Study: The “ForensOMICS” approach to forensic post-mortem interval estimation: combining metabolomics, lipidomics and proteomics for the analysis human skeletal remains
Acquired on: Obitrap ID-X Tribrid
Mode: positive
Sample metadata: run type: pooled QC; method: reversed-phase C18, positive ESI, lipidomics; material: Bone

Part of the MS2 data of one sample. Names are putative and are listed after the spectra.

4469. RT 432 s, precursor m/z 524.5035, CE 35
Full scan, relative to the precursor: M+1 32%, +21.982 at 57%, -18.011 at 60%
≤ 25 %	506.492 [C33H64NO2+ (loss of H2O)]	488.482	476.482	268.263 [C17H34NO+]	264.268 [C18H34N+]	238.252 [C16H32N+]	133.085	89.059	82.065	71.085
> 25 %	250.252 [C17H32N+]
4486. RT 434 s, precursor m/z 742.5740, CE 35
≤ 25 %	742.575 [C42H81NO7P+ precursor]	716.397	672.874	608.193	601.520	386.325	369.102	367.337	311.294	310.012	230.274	163.015	125.000 [C2H6O4P+]	86.096 [C5H12N+]
> 25 %	184.073 [C5H15NO4P+]
4492. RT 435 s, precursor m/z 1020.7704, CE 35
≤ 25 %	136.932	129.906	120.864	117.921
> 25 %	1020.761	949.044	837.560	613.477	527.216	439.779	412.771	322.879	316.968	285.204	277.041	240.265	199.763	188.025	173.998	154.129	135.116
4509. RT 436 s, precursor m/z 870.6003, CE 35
≤ 25 %	864.836	824.897	782.563	778.060	699.726	615.496	266.072	251.005	238.298	209.090	146.139	143.975	138.111	109.101 [C8H13+]	107.085	95.085 [C7H11+]	94.073
> 25 %	593.549 [C38H73O4+]
4535. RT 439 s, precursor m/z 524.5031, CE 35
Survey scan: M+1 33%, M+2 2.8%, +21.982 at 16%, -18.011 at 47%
≤ 25 %	506.492 [C33H64NO2+ (loss of H2O)]	488.482 [C33H62NO+ (loss of 2 H2O)]	476.483	268.263 [C17H34NO+]	264.268 [C18H34N+]	238.252 [C16H32N+]	236.237	133.086	89.059	82.065 [C5H8N+]
> 25 %	250.252 [C17H32N+]

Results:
4469 (524.5035): Ion C33H66NO3+, likely [M+H]+ of C33H65NO3; structure open.
4486 (742.5740): Lipid: PC O-34:3 (C42H80NO7P, [M+H]+). Only the total of carbons and double bonds is known.
4492 (1020.7704): No confident match or formula.
4509 (870.6003): Ion C44H89NO13P+, likely [M+NH4]+ of C44H85O13P; structure open. (p = 0.96)
4535 (524.5031): Ion C33H66NO3+, likely [M+H]+ of C33H65NO3; structure open. (p = 0.99)
